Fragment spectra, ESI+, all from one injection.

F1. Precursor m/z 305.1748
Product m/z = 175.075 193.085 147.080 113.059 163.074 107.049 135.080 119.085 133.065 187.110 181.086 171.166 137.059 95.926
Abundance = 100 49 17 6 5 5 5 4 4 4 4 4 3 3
ann = [C11H11O2+] [C11H13O3+] [C10H11O+] [C6H9O2+] [C10H11O2+] [C7H7O+] [C9H11O+] [C9H11+] - - - - - -
Ion formula probably C18H25O4+. It comes off at 11.4 min.

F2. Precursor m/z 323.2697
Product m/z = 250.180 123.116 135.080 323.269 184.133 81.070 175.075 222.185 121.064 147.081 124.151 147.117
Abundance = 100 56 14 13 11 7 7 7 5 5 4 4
ann = [C15H24NO2+ (C4H11N lost)] [C9H15+] [C9H11O+] [C19H35N2O2+ (precursor)] [C10H18NO2+] [C6H9+] [C11H11O2+] [C14H24NO+] [C8H9O+] [C10H11O+] - -
Likely formula C19H34N2O2 ([M+H]+, ion C19H35N2O2+). It comes off at 11.4 min.
Structure candidates for C19H34N2O2 [M+H]+, most likely first: CCC(C)Cc1c(C)c(O)n(C2CC(C)(C)NC(C)(C)C2)c1O 26% | CCCCCCC1CC(=O)N(C2CC(C)(C)NC(C)(C)C2)C1=O (in silico) 13% | CCC(C)C1C(=O)N(C2CC(C)(C)NC(C)(C)C2)C(=O)C1(C)C 4% | other 57%

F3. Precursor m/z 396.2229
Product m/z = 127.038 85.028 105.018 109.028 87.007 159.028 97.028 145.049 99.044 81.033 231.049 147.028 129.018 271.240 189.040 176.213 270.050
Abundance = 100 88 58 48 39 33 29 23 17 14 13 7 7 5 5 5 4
ann = [C6H7O3+] [C4H5O2+] [C3H5O4+] [C6H5O2+] [C3H3O3+] [C6H7O5+] [C5H5O2+] [C6H9O4+] [C5H7O2+] [C5H5O+] - [C5H7O5+] [C5H5O4+] - [C7H9O6+] - -
Likely formula C17H30O9 ([M+NH4]+, ion C17H34NO9+). Class: Fatty Acyls. It comes off at 11.4 min.
Structure candidates for C17H30O9 [M+NH4]+, most likely first: CCCCCCCCOC1OC(COC(=O)CC(=O)O)C(O)C(O)C1O (in silico) 17% | other 83%

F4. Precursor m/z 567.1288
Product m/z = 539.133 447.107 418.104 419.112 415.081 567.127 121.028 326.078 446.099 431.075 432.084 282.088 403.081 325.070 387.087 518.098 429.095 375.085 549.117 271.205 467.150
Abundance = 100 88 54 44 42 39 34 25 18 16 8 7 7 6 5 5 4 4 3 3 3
ann = [C31H23O9+ (CO lost)] [C25H19O8+] [C24H18O7+•] [C24H19O7+] [C24H15O7+] [C32H23O10+ (precursor)] [C7H5O2+] [C18H14O6+•] [C25H18O8+•] [C24H15O8+] - - [C23H15O7+] [C18H13O6+] - - - - - - -
Likely formula C32H22O10 ([M+H]+, ion C32H23O10+). It comes off at 11.4 min.

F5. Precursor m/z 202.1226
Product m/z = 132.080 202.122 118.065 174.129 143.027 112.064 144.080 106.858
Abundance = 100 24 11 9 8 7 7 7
ann = [C9H10N+ (C4H6O lost)] [C13H16NO+ (precursor)] [C8H8N+ (C5H8O lost)] - - - [C10H10N+ (C3H6O lost)] -
Ion formula C13H16NO+; adduct and structure open. It comes off at 11.5 min.

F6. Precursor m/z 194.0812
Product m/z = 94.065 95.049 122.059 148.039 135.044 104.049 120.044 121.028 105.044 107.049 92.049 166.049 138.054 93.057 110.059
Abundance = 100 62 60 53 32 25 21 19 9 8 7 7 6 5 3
ann = [C6H8N+] [C6H7O+ (C4H5NO2 lost)] [C7H8NO+ (C3H4O2 lost)] [C8H6NO2+ (C2H6O lost)] [C8H7O2+ (C2H5NO lost)] [C7H6N+ (C3H6O3 lost)] [C7H6NO+ (C3H6O2 lost)] [C7H5O2+ (C3H7NO lost)] - [C7H7O+ (C3H5NO2 lost)] [C6H6N+] [C8H8NO3+ (C2H4 lost)] [C7H8NO2+ (C3H4O lost)] - -
Likely formula C10H11NO3 ([M+H]+, ion C10H12NO3+). Class: Benzene and substituted derivatives. It comes off at 11.5 min.

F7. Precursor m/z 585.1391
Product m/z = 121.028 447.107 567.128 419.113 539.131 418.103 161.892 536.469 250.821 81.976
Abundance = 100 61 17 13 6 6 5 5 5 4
ann = [C7H5O2+] [C25H19O8+] [C32H23O10+ (H2O lost)] - [C31H23O9+ (CH2O2 lost)] - - - - -
Ion formula probably C32H25O11+. It comes off at 11.5 min.

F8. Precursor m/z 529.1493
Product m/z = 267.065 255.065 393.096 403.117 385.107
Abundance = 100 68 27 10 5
ann = [C16H11O4+] [C15H11O4+] [C22H17O7+] [C24H19O6+] -
Likely formula C30H24O9 ([M+H]+, ion C30H25O9+). It comes off at 11.5 min.
Structure candidates for C30H24O9 [M+H]+, most likely first: Mahuannin D, Oc1ccc(C2Oc3c(c(O)cc4c3C3CC(c5ccc(O)cc5)(Oc5cc(O)cc(O)c53)O4)CC2O)cc1 26% | Oc1ccc(C2Oc3c(cc(O)c4c3C3CC(c5ccc(O)cc5)(Oc5cc(O)cc(O)c53)O4)CC2O)cc1 (in silico) 6% | other 68%

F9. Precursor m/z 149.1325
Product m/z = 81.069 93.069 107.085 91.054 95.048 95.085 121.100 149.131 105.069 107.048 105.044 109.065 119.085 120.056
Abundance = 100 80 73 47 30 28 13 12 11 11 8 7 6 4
ann = [C6H9+ (C5H8 lost)] [C7H9+ (C4H8 lost)] [C8H11+ (C3H6 lost)] [C7H7+ (C4H10 lost)] - [C7H11+ (C4H6 lost)] [C9H13+ (C2H4 lost)] [C11H17+ (precursor)] [C8H9+ (C3H8 lost)] - - - [C9H11+ (C2H6 lost)] -
Ion formula C11H17+; adduct and structure open. It comes off at 11.6 min.

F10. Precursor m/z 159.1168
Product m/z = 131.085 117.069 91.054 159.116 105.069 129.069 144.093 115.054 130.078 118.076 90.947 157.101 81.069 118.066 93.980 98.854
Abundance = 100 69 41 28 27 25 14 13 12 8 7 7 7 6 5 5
ann = [C10H11+ (C2H4 lost)] [C9H9+ (C3H6 lost)] [C7H7+ (C5H8 lost)] [C12H15+ (precursor)] [C8H9+ (C4H6 lost)] [C10H9+ (C2H6 lost)] [C11H12+•] [C9H7+ (C3H8 lost)] [C10H10+•] - - - [C6H9+ (C6H6 lost)] - - -
Ion formula C12H15+; adduct and structure open. It comes off at 11.6 min.

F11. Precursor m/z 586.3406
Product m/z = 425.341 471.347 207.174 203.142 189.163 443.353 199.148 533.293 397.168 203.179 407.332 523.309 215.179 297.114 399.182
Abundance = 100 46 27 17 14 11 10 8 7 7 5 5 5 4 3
ann = [C29H45O2+] - [C14H23O+] [C14H19O+] [C14H21+] - [C15H19+] - [C20H29O6S+] [C15H23+] [C26H47OS+] - [C16H23+] [C15H21O4S+] -
Likely formula C30H48O8S ([M+NH4]+, ion C30H52NO8S+). Class: Prenol lipids. It comes off at 11.6 min.

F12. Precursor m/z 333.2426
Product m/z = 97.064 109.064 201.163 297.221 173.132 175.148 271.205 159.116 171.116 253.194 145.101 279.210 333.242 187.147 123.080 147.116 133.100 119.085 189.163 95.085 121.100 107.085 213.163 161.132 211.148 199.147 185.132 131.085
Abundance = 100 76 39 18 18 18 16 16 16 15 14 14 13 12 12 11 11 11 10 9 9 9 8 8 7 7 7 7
ann = [C6H9O+] [C7H9O+] [C15H21+] - [C13H17+] [C13H19+] [C19H27O+ (C2H6O2 lost)] [C12H15+] [C13H15+] [C19H25+ (C2H8O3 lost)] [C11H13+] [C21H27+ (3 H2O lost)] [C21H33O3+ (precursor)] [C14H19+] [C8H11O+] [C11H15+] [C10H13+] [C9H11+] [C14H21+] [C7H11+] [C9H13+] [C8H11+] [C16H21+] [C12H17+] - [C15H19+] [C14H17+] -
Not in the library, but it fragments like 17alpha-hydroxyprogesterone (CC(=O)C1(O)CCC2C3CC=C4CC(=O)CCC4(C)C3CCC21C) offset by +2.0157 = +H2. Likely C21H32O3, observed as [M+H]+. Suggests two more hydrogens (a reduced form). The scaffold is a hypothesis. It comes off at 11.6 min.

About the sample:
Sample origin: Sorghum bicolor
Instrument: Orbitrap Fusion
Preparation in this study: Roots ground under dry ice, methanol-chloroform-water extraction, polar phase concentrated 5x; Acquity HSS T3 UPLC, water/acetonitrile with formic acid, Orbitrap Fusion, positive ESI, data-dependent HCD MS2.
Strain: accession PI56
Material: root
Method: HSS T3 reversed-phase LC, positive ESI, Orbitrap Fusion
Title: Sorghum Root Metabolomics
MassIVE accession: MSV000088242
